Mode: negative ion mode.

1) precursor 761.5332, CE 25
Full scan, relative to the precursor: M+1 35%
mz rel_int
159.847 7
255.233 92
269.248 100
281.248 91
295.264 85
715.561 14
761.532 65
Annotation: C41H78O10P-; most likely C41H79O10P as [M-H]-. No structure assigned. Likely class: Glycerophospholipids. tR 488 s.
Annotated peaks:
255.233: C16H31O2-
269.248: C17H33O2-
281.248: C18H33O2-
295.264: C19H35O2-
761.532: precursor

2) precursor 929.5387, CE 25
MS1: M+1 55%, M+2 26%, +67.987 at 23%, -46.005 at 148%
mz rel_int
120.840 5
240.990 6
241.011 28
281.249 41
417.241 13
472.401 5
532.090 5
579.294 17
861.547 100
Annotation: Composition C46H83NaO15P-; not identified further. Likely class: Glycerophospholipids. Another ion of the same compound would help confirm this. tR 490 s.
Annotated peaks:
240.990: C9H6O6P-
281.249: C18H33O2-
579.294: C27H48O11P-

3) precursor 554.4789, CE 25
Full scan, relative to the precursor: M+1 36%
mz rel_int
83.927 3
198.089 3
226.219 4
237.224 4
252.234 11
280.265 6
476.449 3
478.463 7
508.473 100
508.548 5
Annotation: Composition C33H64NO5-; not identified further. Likely class: Sphingolipids. tR 501 s.
Annotated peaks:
252.234: C16H30NO-
280.265: C18H34NO-
478.463: C31H60NO2- loss of C2H4O3
508.473: C32H62NO3- loss of CH2O2

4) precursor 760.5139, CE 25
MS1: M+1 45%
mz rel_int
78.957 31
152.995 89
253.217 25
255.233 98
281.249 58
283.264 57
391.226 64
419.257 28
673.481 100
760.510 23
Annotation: [M-H]- of PS 34:1, C40H76NO10P (rule-based lipid annotation). tR 503 s.
Annotated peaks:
152.995: C3H6O5P-
253.217: C16H29O2-
255.233: C16H31O2-
281.249: C18H33O2-
283.264: C18H35O2-
391.226: C19H36O6P-
419.257: C21H40O6P-
673.481: C37H70O8P- loss of C3H5NO2
760.510: precursor

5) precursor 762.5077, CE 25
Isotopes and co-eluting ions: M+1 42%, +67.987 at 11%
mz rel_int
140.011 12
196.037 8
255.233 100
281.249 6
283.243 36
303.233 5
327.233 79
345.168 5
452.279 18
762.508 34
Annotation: Fragments are those of a phosphatidylethanolamine. Mass fits PE 16:0_22:6, C43H74NO8P, as [M-H]-. tR 505 s.
Annotated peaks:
140.011: C2H7NO4P-
196.037: C5H11NO5P-
255.233: C16H31O2-
281.249: C18H33O2-
283.243: C21H31-
303.233: C20H31O2-
327.233: C22H31O2-
345.168: C13H30O8P-
452.279: C21H43NO7P-
762.508: precursor

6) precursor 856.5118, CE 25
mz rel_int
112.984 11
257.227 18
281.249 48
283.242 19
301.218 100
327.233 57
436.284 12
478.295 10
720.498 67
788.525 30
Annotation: [M-H+HCOONa]- of PE 40:7, C45H76NO8P. Another ion of the same compound would help confirm this. tR 508 s.
Annotated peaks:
257.227: C19H29-
281.249: C18H33O2-
301.218: C20H29O2-
327.233: C22H31O2-
720.498: C41H71NO7P- loss of C5H5NaO3
788.525: C45H75NO8P- loss of CHNaO2

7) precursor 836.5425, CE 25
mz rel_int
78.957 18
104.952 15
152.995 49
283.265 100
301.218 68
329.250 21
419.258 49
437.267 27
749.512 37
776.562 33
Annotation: Composition C46H79NO10P-; not identified further. Likely class: Glycerophospholipids. tR 509 s.
Annotated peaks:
152.995: C3H6O5P-
283.265: C18H35O2-
301.218: C20H29O2-
437.267: C21H42O7P-
749.512: C43H74O8P- loss of C3H5NO2

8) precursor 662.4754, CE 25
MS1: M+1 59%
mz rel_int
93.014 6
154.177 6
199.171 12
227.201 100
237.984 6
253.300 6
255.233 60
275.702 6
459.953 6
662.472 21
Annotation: C35H69NO8P-; most likely C35H70NO8P as [M-H]-. No structure assigned. Likely class: Glycerophospholipids. tR 510 s.
Annotated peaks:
199.171: C12H23O2-
227.201: C14H27O2-
255.233: C16H31O2-
662.472: precursor

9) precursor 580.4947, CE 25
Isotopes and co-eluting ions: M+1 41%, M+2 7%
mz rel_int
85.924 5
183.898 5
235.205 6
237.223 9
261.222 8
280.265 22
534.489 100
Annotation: Composition C35H66NO5-; not identified further. Likely class: Fatty Acyls. tR 510 s.
Annotated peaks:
261.222: C18H29O-
280.265: C18H34NO-
534.489: C34H64NO3- loss of CH2O2

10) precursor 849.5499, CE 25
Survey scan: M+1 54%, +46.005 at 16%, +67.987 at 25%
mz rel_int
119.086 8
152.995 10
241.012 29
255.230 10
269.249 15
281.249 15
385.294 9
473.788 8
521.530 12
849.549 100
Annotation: Fragments are those of a phosphatidylinositol. Mass fits PI 17:0_18:1, C44H83O13P, as [M-H]-. tR 518 s.
Annotated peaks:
119.086: C9H11-
152.995: C3H6O5P-
241.012: C6H10O8P-
269.249: C17H33O2-
281.249: C18H33O2-
521.530: C35H69O2-
849.549: precursor

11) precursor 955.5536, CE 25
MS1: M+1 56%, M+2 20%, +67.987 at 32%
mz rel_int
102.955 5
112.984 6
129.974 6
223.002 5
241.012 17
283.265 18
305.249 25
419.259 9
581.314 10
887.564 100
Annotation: [M-H+HCOONa]- of PI 38:3, C47H85O13P. Another ion of the same compound would help confirm this. tR 519 s.
Annotated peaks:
283.265: C18H35O2-
305.249: C20H33O2-
419.259: C28H35O3-

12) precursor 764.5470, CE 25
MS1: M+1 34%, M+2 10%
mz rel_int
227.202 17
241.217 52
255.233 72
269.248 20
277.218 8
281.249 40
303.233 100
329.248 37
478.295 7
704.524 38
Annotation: [M+HCOO]- of PC 15:0_16:0, C39H78NO8P (rule-based lipid annotation). tR 519 s.
Annotated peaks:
227.202: C14H27O2-
241.217: C15H29O2-
255.233: C16H31O2-
269.248: C17H33O2-
281.249: C18H33O2-
303.233: C20H31O2-
329.248: C22H33O2-
478.295: C23H45NO7P-
704.524: C38H75NO8P- loss of C2H4O2

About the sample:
Organism: Homo sapiens
Mass spectrometer: Thermo Q Exactive Orbitrap
Method: negative ion mode
Extract: methanol-chloroform lipid extraction
Strain: RCC4
Material: renal cancer cells
Genotype: STBD1 knockdown (shSTBD1)
Medium: DMEM with 10% fetal bovine serum
Dataset: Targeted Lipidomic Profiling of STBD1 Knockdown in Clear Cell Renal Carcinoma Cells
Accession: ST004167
